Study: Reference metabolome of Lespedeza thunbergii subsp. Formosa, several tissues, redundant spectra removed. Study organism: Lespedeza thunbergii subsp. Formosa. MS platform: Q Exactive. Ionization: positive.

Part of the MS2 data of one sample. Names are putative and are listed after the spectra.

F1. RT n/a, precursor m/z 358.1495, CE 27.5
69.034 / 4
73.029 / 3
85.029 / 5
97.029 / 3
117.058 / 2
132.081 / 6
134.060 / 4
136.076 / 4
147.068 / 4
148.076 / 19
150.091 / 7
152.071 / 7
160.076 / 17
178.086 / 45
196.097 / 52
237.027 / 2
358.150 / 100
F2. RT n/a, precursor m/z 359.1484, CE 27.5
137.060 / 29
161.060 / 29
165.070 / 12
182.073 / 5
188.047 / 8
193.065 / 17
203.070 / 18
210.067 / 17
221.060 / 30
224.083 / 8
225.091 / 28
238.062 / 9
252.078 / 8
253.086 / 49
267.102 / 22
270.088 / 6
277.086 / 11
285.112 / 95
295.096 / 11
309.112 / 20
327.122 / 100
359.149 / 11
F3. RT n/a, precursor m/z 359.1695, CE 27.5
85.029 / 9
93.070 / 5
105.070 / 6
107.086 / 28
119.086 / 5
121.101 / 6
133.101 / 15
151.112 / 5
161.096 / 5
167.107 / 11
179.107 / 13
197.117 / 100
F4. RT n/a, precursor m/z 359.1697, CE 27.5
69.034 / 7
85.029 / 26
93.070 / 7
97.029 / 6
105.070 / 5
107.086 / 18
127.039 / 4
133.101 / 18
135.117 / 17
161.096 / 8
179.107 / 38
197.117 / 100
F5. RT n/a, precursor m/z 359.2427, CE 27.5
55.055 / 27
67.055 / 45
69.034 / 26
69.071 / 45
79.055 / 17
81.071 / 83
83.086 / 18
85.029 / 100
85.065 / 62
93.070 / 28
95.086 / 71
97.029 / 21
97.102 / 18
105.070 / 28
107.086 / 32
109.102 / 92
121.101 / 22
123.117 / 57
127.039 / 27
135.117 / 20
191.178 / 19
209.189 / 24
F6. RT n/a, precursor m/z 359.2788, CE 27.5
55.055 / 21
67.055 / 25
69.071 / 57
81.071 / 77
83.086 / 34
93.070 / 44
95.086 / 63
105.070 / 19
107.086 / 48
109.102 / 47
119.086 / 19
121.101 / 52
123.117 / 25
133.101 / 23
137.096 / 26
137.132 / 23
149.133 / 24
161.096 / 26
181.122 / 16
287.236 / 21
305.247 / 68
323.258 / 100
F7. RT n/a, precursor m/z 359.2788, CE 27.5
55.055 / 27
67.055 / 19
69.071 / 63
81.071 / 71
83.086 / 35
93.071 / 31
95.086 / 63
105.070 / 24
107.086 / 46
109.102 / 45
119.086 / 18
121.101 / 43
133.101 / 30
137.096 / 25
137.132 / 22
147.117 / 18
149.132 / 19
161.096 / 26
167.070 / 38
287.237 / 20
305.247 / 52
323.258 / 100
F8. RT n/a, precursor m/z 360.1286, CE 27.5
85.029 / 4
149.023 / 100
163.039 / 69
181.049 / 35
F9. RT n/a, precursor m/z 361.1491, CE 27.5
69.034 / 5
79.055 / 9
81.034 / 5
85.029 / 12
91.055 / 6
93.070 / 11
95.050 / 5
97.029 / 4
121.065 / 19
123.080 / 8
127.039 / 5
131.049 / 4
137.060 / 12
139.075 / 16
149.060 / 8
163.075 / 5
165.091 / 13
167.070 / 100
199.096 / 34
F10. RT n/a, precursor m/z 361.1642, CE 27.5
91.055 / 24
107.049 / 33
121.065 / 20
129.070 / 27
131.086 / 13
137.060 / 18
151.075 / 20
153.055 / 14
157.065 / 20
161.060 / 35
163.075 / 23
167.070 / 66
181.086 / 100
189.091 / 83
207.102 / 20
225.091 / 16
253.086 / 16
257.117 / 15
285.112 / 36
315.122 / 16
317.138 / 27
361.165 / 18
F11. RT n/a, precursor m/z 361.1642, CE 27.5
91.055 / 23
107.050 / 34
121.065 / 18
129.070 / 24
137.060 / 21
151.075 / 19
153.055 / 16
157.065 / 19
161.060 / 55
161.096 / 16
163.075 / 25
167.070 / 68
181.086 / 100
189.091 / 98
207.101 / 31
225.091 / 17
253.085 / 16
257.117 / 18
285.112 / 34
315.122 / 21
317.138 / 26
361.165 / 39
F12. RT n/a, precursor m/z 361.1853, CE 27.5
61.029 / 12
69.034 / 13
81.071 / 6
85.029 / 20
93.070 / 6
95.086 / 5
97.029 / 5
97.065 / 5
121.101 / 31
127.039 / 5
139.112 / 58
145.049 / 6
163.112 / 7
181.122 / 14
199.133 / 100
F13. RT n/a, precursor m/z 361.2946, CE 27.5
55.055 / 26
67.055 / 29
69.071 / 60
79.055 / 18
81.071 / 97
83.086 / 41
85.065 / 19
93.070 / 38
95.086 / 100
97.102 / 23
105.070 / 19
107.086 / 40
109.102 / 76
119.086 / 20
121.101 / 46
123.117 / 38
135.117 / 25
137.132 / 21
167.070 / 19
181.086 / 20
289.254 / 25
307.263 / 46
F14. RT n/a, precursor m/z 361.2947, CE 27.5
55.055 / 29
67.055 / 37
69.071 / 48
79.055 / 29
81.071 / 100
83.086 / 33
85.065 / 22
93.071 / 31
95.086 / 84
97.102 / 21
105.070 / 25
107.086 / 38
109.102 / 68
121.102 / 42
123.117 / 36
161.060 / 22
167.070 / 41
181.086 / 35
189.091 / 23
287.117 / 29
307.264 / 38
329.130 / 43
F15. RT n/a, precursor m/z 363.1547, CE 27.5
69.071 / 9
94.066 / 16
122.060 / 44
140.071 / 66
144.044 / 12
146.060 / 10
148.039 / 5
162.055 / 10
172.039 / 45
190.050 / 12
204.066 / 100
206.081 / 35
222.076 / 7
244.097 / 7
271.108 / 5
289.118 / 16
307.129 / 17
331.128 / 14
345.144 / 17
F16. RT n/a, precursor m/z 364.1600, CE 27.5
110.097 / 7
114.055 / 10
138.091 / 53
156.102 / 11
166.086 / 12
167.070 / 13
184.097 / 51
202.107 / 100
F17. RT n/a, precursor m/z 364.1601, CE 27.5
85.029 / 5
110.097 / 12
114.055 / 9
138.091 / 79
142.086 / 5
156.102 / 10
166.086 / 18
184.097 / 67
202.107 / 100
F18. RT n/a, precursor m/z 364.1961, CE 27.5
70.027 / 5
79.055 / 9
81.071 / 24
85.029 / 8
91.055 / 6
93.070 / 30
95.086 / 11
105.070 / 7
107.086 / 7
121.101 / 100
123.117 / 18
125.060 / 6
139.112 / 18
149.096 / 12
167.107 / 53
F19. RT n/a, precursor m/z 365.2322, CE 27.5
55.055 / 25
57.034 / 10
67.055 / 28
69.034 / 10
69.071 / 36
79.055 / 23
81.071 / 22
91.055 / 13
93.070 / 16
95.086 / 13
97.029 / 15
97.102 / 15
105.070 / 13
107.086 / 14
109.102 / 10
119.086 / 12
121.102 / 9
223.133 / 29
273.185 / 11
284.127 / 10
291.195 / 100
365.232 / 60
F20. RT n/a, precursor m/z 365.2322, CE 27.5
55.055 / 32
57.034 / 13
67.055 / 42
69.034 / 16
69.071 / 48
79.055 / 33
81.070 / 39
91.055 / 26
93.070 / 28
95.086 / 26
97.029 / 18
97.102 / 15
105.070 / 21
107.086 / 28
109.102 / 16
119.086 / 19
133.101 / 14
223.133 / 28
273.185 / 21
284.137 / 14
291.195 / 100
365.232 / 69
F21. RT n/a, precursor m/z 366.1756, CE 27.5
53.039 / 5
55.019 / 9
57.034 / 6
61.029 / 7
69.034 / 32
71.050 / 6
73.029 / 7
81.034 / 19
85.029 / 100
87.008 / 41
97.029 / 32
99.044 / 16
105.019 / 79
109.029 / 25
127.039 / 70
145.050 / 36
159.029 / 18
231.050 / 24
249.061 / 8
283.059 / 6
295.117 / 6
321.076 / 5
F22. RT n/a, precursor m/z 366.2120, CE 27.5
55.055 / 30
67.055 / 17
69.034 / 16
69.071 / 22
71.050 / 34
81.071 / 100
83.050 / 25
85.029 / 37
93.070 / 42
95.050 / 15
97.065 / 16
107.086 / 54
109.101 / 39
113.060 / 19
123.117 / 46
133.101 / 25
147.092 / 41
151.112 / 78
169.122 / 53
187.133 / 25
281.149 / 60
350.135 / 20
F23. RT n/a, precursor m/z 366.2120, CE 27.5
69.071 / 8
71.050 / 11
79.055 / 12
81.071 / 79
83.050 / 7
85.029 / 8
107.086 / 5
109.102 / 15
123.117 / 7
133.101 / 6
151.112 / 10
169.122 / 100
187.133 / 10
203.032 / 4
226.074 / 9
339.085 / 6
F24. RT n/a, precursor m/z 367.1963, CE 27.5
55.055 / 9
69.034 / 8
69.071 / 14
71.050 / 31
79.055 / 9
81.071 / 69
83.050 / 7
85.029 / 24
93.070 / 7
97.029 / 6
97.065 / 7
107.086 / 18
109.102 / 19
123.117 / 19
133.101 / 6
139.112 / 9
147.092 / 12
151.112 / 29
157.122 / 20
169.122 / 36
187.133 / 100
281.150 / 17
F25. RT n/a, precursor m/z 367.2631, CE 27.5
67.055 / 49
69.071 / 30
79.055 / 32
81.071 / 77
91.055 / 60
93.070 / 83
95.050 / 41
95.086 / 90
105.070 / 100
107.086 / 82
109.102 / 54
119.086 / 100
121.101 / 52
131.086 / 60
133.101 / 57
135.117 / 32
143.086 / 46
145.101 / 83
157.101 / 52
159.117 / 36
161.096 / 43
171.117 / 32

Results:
F1 (358.1495): Likely formula C16H23NO8 ([M+H]+, ion C16H24NO8+).
Peak formulas, by exact mass: 69.034: C4H5O+; 73.029: C3H5O2+; 85.029: C4H5O2+; 97.029: C5H5O2+; 132.081: C9H10N+; 134.060: C8H8NO+; 136.076: C8H10NO+; 148.076: C9H10NO+; 150.091: C9H12NO+; 152.071: C8H10NO2+; 160.076: C10H10NO+; 178.086: C10H12NO2+; 196.097: C10H14NO3+; 358.150: C16H24NO8+ precursor
F2 (359.1484): Likely formula C20H22O6 ([M+H]+, ion C20H23O6+).
Peak formulas, by exact mass: 137.060: C8H9O2+; 161.060: C10H9O2+; 165.070: C13H9+; 193.065: C14H9O+; 203.070: C12H11O3+; 210.067: C14H10O2+•; 225.091: C15H13O2+; 253.086: C16H13O3+; 267.102: C17H15O3+; 277.086: C18H13O3+; 285.112: C17H17O4+; 295.096: C18H15O4+; 309.112: C19H17O4+; 327.122: C19H19O5+; 359.149: C20H23O6+ precursor
F3 (359.1695): Likely formula C17H26O8 ([M+H]+, ion C17H27O8+).
Peak formulas, by exact mass: 85.029: C4H5O2+; 93.070: C7H9+; 105.070: C8H9+; 107.086: C8H11+; 119.086: C9H11+; 121.101: C9H13+; 133.101: C10H13+; 151.112: C10H15O+; 161.096: C11H13O+; 167.107: C10H15O2+; 179.107: C11H15O2+; 197.117: C11H17O3+
F4 (359.1697): Likely formula C17H26O8 ([M+H]+, ion C17H27O8+).
Peak formulas, by exact mass: 69.034: C4H5O+; 85.029: C4H5O2+; 93.070: C7H9+; 97.029: C5H5O2+; 105.070: C8H9+; 107.086: C8H11+; 127.039: C6H7O3+; 133.101: C10H13+; 135.117: C10H15+; 161.096: C11H13O+; 179.107: C11H15O2+; 197.117: C11H17O3+
Possible structures for C17H26O8 [M+H]+ (probability): CC1(C)CC(OC2OC(CO)C(O)C(O)C2O)CC2(C)OC(=O)C=C12: 0.38; something else: 0.62
F5 (359.2427): The ion is C19H35O6+.
Peak formulas, by exact mass: 55.055: C4H7+; 67.055: C5H7+; 69.034: C4H5O+; 69.071: C5H9+; 79.055: C6H7+; 81.071: C6H9+; 83.086: C6H11+; 85.029: C4H5O2+; 85.065: C5H9O+; 93.070: C7H9+; 95.086: C7H11+; 97.029: C5H5O2+; 97.102: C7H13+; 105.070: C8H9+; 107.086: C8H11+; 109.102: C8H13+; 121.101: C9H13+; 123.117: C9H15+; 127.039: C6H7O3+; 135.117: C10H15+; 209.189: C14H25O+
F6 (359.2788): The ion is C20H39O5+.
Peak formulas, by exact mass: 55.055: C4H7+; 67.055: C5H7+; 69.071: C5H9+; 81.071: C6H9+; 83.086: C6H11+; 93.070: C7H9+; 95.086: C7H11+; 105.070: C8H9+; 107.086: C8H11+; 109.102: C8H13+; 119.086: C9H11+; 121.101: C9H13+; 123.117: C9H15+; 133.101: C10H13+; 137.096: C9H13O+; 137.132: C10H17+; 149.133: C11H17+; 161.096: C11H13O+; 181.122: C11H17O2+; 305.247: C20H33O2+; 323.258: C20H35O3+
F7 (359.2788): The ion is C20H39O5+.
Peak formulas, by exact mass: 55.055: C4H7+; 67.055: C5H7+; 69.071: C5H9+; 81.071: C6H9+; 83.086: C6H11+; 93.071: C7H9+; 95.086: C7H11+; 105.070: C8H9+; 107.086: C8H11+; 109.102: C8H13+; 119.086: C9H11+; 121.101: C9H13+; 133.101: C10H13+; 137.096: C9H13O+; 137.132: C10H17+; 147.117: C11H15+; 149.132: C11H17+; 161.096: C11H13O+; 167.070: C9H11O3+; 287.237: C20H31O+; 305.247: C20H33O2+; 323.258: C20H35O3+
F8 (360.1286): Likely formula C15H18O9 ([M+NH4]+, ion C15H22NO9+).
Peak formulas, by exact mass: 85.029: C4H5O2+; 149.023: C8H5O3+; 163.039: C9H7O3+; 181.049: C9H9O4+
Possible structures for C15H18O9 [M+NH4]+ (probability): COC(=O)c1ccccc1C(=O)OC1OC(CO)C(O)C(O)C1O (in silico): 0.15; something else: 0.85
F9 (361.1491): Likely formula C16H24O9 ([M+H]+, ion C16H25O9+).
Peak formulas, by exact mass: 69.034: C4H5O+; 79.055: C6H7+; 81.034: C5H5O+; 85.029: C4H5O2+; 91.055: C7H7+; 93.070: C7H9+; 95.050: C6H7O+; 97.029: C5H5O2+; 121.065: C8H9O+; 123.080: C8H11O+; 127.039: C6H7O3+; 131.049: C9H7O+; 137.060: C8H9O2+; 139.075: C8H11O2+; 149.060: C9H9O2+; 163.075: C10H11O2+; 165.091: C10H13O2+; 167.070: C9H11O3+; 199.096: C10H15O4+
Possible structures for C16H24O9 [M+H]+ (probability): COC(=O)C1=COC(OC2OC(CO)C(O)C(O)C2O)C2CCCC12 (in silico): 0.13; something else: 0.87
F10 (361.1642): The ion is C20H25O6+.
Peak formulas, by exact mass: 91.055: C7H7+; 107.049: C7H7O+; 121.065: C8H9O+; 129.070: C10H9+; 131.086: C10H11+; 137.060: C8H9O2+; 151.075: C9H11O2+; 153.055: C8H9O3+; 157.065: C11H9O+; 161.060: C10H9O2+; 163.075: C10H11O2+; 167.070: C9H11O3+; 181.086: C10H13O3+; 189.091: C12H13O2+; 207.102: C12H15O3+; 225.091: C15H13O2+; 257.117: C16H17O3+; 285.112: C17H17O4+; 315.122: C18H19O5+; 317.138: C18H21O5+; 361.165: C20H25O6+ precursor
F11 (361.1642): The ion is C20H25O6+.
Peak formulas, by exact mass: 91.055: C7H7+; 107.050: C7H7O+; 121.065: C8H9O+; 129.070: C10H9+; 137.060: C8H9O2+; 151.075: C9H11O2+; 153.055: C8H9O3+; 157.065: C11H9O+; 161.060: C10H9O2+; 161.096: C11H13O+; 163.075: C10H11O2+; 167.070: C9H11O3+; 181.086: C10H13O3+; 189.091: C12H13O2+; 207.101: C12H15O3+; 225.091: C15H13O2+; 257.117: C16H17O3+; 285.112: C17H17O4+; 317.138: C18H21O5+; 361.165: C20H25O6+ precursor
F12 (361.1853): Likely formula C17H28O8 ([M+H]+, ion C17H29O8+).
Peak formulas, by exact mass: 61.029: C2H5O2+; 69.034: C4H5O+; 81.071: C6H9+; 85.029: C4H5O2+; 93.070: C7H9+; 95.086: C7H11+; 97.029: C5H5O2+; 97.065: C6H9O+; 121.101: C9H13+; 127.039: C6H7O3+; 139.112: C9H15O+; 145.049: C6H9O4+; 163.112: C11H15O+; 181.122: C11H17O2+; 199.133: C11H19O3+
F13 (361.2946): Likely formula C20H40O5 ([M+H]+, ion C20H41O5+). Likely class: Prenol lipids.
Peak formulas, by exact mass: 55.055: C4H7+; 67.055: C5H7+; 69.071: C5H9+; 79.055: C6H7+; 81.071: C6H9+; 83.086: C6H11+; 85.065: C5H9O+; 93.070: C7H9+; 95.086: C7H11+; 97.102: C7H13+; 105.070: C8H9+; 107.086: C8H11+; 109.102: C8H13+; 119.086: C9H11+; 121.101: C9H13+; 123.117: C9H15+; 135.117: C10H15+; 137.132: C10H17+; 289.254: C20H33O+; 307.263: C20H35O2+
F14 (361.2947): Likely formula C20H40O5 ([M+H]+, ion C20H41O5+).
Peak formulas, by exact mass: 55.055: C4H7+; 67.055: C5H7+; 69.071: C5H9+; 79.055: C6H7+; 81.071: C6H9+; 83.086: C6H11+; 85.065: C5H9O+; 93.071: C7H9+; 95.086: C7H11+; 97.102: C7H13+; 105.070: C8H9+; 107.086: C8H11+; 109.102: C8H13+; 121.102: C9H13+; 123.117: C9H15+; 307.264: C20H35O2+
F15 (363.1547): The ion is C18H23N2O6+.
Peak formulas, by exact mass: 69.071: C5H9+; 94.066: C6H8N+; 122.060: C7H8NO+; 140.071: C7H10NO2+; 144.044: C9H6NO+; 146.060: C9H8NO+; 148.039: C8H6NO2+; 162.055: C9H8NO2+; 172.039: C10H6NO2+; 190.050: C10H8NO3+; 204.066: C11H10NO3+; 206.081: C11H12NO3+; 222.076: C11H12NO4+; 244.097: C14H14NO3+; 271.108: C15H15N2O3+; 289.118: C15H17N2O4+; 307.129: C15H19N2O5+; 331.128: C17H19N2O5+; 345.144: C18H21N2O5+
F16 (364.1600): The ion is C15H26NO9+.
Peak formulas, by exact mass: 110.097: C7H12N+; 114.055: C5H8NO2+; 138.091: C8H12NO+; 156.102: C8H14NO2+; 166.086: C9H12NO2+; 167.070: C9H11O3+; 184.097: C9H14NO3+; 202.107: C9H16NO4+
F17 (364.1601): The ion is C15H26NO9+.
Peak formulas, by exact mass: 85.029: C4H5O2+; 110.097: C7H12N+; 114.055: C5H8NO2+; 138.091: C8H12NO+; 142.086: C7H12NO2+; 156.102: C8H14NO2+; 166.086: C9H12NO2+; 184.097: C9H14NO3+; 202.107: C9H16NO4+
F18 (364.1961): C16H26O8, seen as [M+NH4]+. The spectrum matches [(2S,3R,4S,5S,6R)-3,4,5-trihydroxy-6-(hydroxymethyl)oxan-2-yl] (2E,6E)-8-hydroxy-2,6-dimethylocta-2,6-dienoate, CC(=CCO)CCC=C(C)C(=O)OC1OC(CO)C(O)C(O)C1O (MSI level 2). Regioisomers cannot be ruled out by MS2. Compound class: Lipids and lipid-like molecules / Prenol lipids.
Peak formulas, by exact mass: 79.055: C6H7+; 81.071: C6H9+; 85.029: C4H5O2+; 91.055: C7H7+; 93.070: C7H9+; 95.086: C7H11+; 105.070: C8H9+; 107.086: C8H11+; 121.101: C9H13+; 123.117: C9H15+; 125.060: C7H9O2+; 139.112: C9H15O+; 149.096: C10H13O+; 167.107: C10H15O2+
F19 (365.2322): The ion is C21H33O5+.
Peak formulas, by exact mass: 55.055: C4H7+; 57.034: C3H5O+; 67.055: C5H7+; 69.034: C4H5O+; 69.071: C5H9+; 79.055: C6H7+; 81.071: C6H9+; 91.055: C7H7+; 93.070: C7H9+; 95.086: C7H11+; 97.029: C5H5O2+; 97.102: C7H13+; 105.070: C8H9+; 107.086: C8H11+; 109.102: C8H13+; 119.086: C9H11+; 121.102: C9H13+; 223.133: C13H19O3+; 273.185: C18H25O2+; 291.195: C18H27O3+; 365.232: C21H33O5+ precursor
F20 (365.2322): The ion is C21H33O5+.
Peak formulas, by exact mass: 55.055: C4H7+; 57.034: C3H5O+; 67.055: C5H7+; 69.034: C4H5O+; 69.071: C5H9+; 79.055: C6H7+; 81.070: C6H9+; 91.055: C7H7+; 93.070: C7H9+; 95.086: C7H11+; 97.029: C5H5O2+; 97.102: C7H13+; 105.070: C8H9+; 107.086: C8H11+; 109.102: C8H13+; 119.086: C9H11+; 133.101: C10H13+; 223.133: C13H19O3+; 273.185: C18H25O2+; 291.195: C18H27O3+; 365.232: C21H33O5+ precursor
F21 (366.1756): Likely formula C15H24O9 ([M+NH4]+, ion C15H28NO9+).
Peak formulas, by exact mass: 53.039: C4H5+; 55.019: C3H3O+; 57.034: C3H5O+; 61.029: C2H5O2+; 69.034: C4H5O+; 71.050: C4H7O+; 73.029: C3H5O2+; 81.034: C5H5O+; 85.029: C4H5O2+; 87.008: C3H3O3+; 97.029: C5H5O2+; 99.044: C5H7O2+; 105.019: C3H5O4+; 109.029: C6H5O2+; 127.039: C6H7O3+; 145.050: C6H9O4+; 159.029: C6H7O5+; 249.061: C9H13O8+
Possible structures for C15H24O9 [M+NH4]+ (probability): CCC=CCCOC1OC(COC(=O)CC(=O)O)C(O)C(O)C1O: 0.43; something else: 0.57
F22 (366.2120): Likely formula C16H28O8 ([M+NH4]+, ion C16H32NO8+).
Peak formulas, by exact mass: 55.055: C4H7+; 67.055: C5H7+; 69.034: C4H5O+; 69.071: C5H9+; 71.050: C4H7O+; 81.071: C6H9+; 83.050: C5H7O+; 85.029: C4H5O2+; 93.070: C7H9+; 95.050: C6H7O+; 97.065: C6H9O+; 107.086: C8H11+; 109.101: C8H13+; 113.060: C6H9O2+; 123.117: C9H15+; 133.101: C10H13+; 151.112: C10H15O+; 169.122: C10H17O2+; 187.133: C10H19O3+
F23 (366.2120): Likely formula C16H28O8 ([M+NH4]+, ion C16H32NO8+).
Peak formulas, by exact mass: 69.071: C5H9+; 71.050: C4H7O+; 79.055: C6H7+; 81.071: C6H9+; 83.050: C5H7O+; 85.029: C4H5O2+; 107.086: C8H11+; 109.102: C8H13+; 123.117: C9H15+; 133.101: C10H13+; 151.112: C10H15O+; 169.122: C10H17O2+; 187.133: C10H19O3+
F24 (367.1963): Likely formula C16H30O9 ([M+H]+, ion C16H31O9+).
Peak formulas, by exact mass: 55.055: C4H7+; 69.034: C4H5O+; 69.071: C5H9+; 71.050: C4H7O+; 79.055: C6H7+; 81.071: C6H9+; 83.050: C5H7O+; 85.029: C4H5O2+; 93.070: C7H9+; 97.029: C5H5O2+; 97.065: C6H9O+; 107.086: C8H11+; 109.102: C8H13+; 123.117: C9H15+; 133.101: C10H13+; 139.112: C9H15O+; 151.112: C10H15O+; 157.122: C9H17O2+; 169.122: C10H17O2+; 187.133: C10H19O3+
F25 (367.2631): The ion is C25H35O2+. Likely class: Prenol lipids.
Peak formulas, by exact mass: 67.055: C5H7+; 69.071: C5H9+; 79.055: C6H7+; 81.071: C6H9+; 91.055: C7H7+; 93.070: C7H9+; 95.050: C6H7O+; 95.086: C7H11+; 105.070: C8H9+; 107.086: C8H11+; 109.102: C8H13+; 119.086: C9H11+; 121.101: C9H13+; 131.086: C10H11+; 133.101: C10H13+; 135.117: C10H15+; 143.086: C11H11+; 145.101: C11H13+; 157.101: C12H13+; 159.117: C12H15+; 161.096: C11H13O+; 171.117: C13H15+
